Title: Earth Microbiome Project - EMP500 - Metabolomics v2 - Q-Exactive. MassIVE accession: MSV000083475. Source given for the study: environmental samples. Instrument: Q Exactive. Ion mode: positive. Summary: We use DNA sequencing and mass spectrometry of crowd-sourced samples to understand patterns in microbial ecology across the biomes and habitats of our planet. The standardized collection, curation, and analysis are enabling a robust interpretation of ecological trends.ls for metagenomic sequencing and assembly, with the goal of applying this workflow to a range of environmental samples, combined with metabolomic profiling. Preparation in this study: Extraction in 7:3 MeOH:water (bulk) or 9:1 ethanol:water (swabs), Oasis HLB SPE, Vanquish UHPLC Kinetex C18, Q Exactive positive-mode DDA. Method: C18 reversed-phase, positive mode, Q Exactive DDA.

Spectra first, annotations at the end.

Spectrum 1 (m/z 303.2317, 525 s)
303.2314 100 C20H31O2+ (precursor)
236.7762 5
173.0958 7 C12H13O+
159.1163 5 C12H15+
145.1008 11 C11H13+
123.1169 5 C9H15+
119.0856 10 C9H11+
116.0655 5
109.1012 5 C8H13+
95.0854 13 C7H11+
76.9576 5
69.0703 6 C5H9+
Spectrum 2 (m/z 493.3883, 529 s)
349.3095 44 C23H41O2+
317.2836 63 C22H37O+
307.2993 82 C21H39O+
289.2887 100 C21H37+
163.1479 56 C12H19+
149.1324 53 C11H17+
135.1168 29 C10H15+
111.1167 29 C8H15+
109.1011 30 C8H13+
107.0855 31 C8H11+
97.1012 31 C7H13+
95.0855 39 C7H11+
93.0698 38 C7H9+
83.0856 42 C6H11+
81.0700 42 C6H9+
71.0858 32 C5H11+
69.0702 31 C5H9+
57.0703 37 C4H9+
Spectrum 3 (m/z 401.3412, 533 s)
401.3420 100 C27H45O2+ (precursor)
383.3300 10 C27H43O+ (H2O lost)
355.4375 7
247.1440 7
175.1113 8 C12H15O+
95.0855 18 C7H11+
81.0699 12 C6H9+
Spectrum 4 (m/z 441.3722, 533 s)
441.3768 48 C30H49O2+ (precursor)
423.3614 100 C30H47O+ (H2O lost)
405.3510 27 C30H45+ (2 H2O lost)
171.1164 25 C13H15+
147.1164 32 C11H15+
137.0961 20 C9H13O+
135.1170 20 C10H15+
133.1014 28 C10H13+
123.1166 27 C9H15+
121.1010 23
119.0853 33 C9H11+
111.0801 32 C7H11O+
109.1011 60 C8H13+
107.0853 29 C8H11+
95.0854 44 C7H11+
83.0856 27 C6H11+
81.0699 21 C6H9+
69.0702 29 C5H9+
Spectrum 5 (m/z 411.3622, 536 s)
411.3626 100 C29H47O+ (precursor)
393.3513 25 C29H45+ (H2O lost)
211.1478 9 C16H19+
163.1120 9 C11H15O+
157.1013 18 C12H13+
147.1168 10 C11H15+
135.1167 15 C10H15+
133.1011 22 C10H13+
121.1011 12
109.1012 17 C8H13+
105.0698 12 C8H9+
97.1011 12 C7H13+
95.0854 26 C7H11+
83.0857 10 C6H11+
81.0700 14 C6H9+
71.0858 11 C5H11+
69.0702 12 C5H9+
57.0703 13 C4H9+
Spectrum 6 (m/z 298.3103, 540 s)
298.3102 100 C19H40NO+ (precursor)
85.1012 5 C6H13+
83.0851 1
71.0858 11 C5H11+
57.0703 13 C4H9+
Spectrum 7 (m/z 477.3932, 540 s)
477.3941 34 C30H53O4+ (precursor)
445.3672 91 C29H49O3+ (CH4O lost)
417.3719 28 C28H49O2+ (C2H4O2 lost)
177.0908 17 C11H13O2+
155.0104 16
139.0753 100 C8H11O2+
127.0753 61 C7H11O2+
125.0596 26 C7H9O2+
123.0804 18 C8H11O+
111.1167 17 C8H15+
97.1012 24 C7H13+
95.0855 23 C7H11+
85.1013 28 C6H13+
83.0856 25 C6H11+
81.0700 18 C6H9+
71.0858 47 C5H11+
69.0702 25 C5H9+
57.0703 45 C4H9+
Spectrum 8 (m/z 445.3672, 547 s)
445.3698 82 C29H49O3+ (precursor)
427.3565 100 C29H47O2+ (H2O lost)
409.3463 11 C29H45O+ (2 H2O lost)
385.3469 13 C27H45O+ (C2H4O2 lost)
361.3088 12 C24H41O2+ (C5H8O lost)
347.2942 13 C23H39O2+ (C6H10O lost)
345.3155 26 C24H41O+
163.1113 12 C11H15O+
161.0960 12 C11H13O+
149.0959 11 C10H13O+
135.0800 11 C9H11O+
119.0856 10 C9H11+
109.1011 12 C8H13+
95.0854 12 C7H11+
93.0699 13 C7H9+
71.0857 11 C5H11+
69.0702 19 C5H9+
57.0703 13 C4H9+

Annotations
1 (303.2317): Ion formula C20H31O2+; adduct and structure open.
2 (493.3883): Best ion formula, uncertain: C30H53O5+.
3 (401.3412): Ion formula C27H45O2+; adduct and structure open. Class: Steroids and steroid derivatives.
4 (441.3722): Ion formula C30H49O2+; adduct and structure open. Class: Steroids and steroid derivatives.
5 (411.3622): Ion formula C29H47O+; adduct and structure open. Class: Steroids and steroid derivatives.
6 (298.3103): Ion formula C19H40NO+; adduct and structure open.
7 (477.3932): Ion formula C30H53O4+; adduct and structure open.
8 (445.3672): Ion formula C29H49O3+; adduct and structure open.
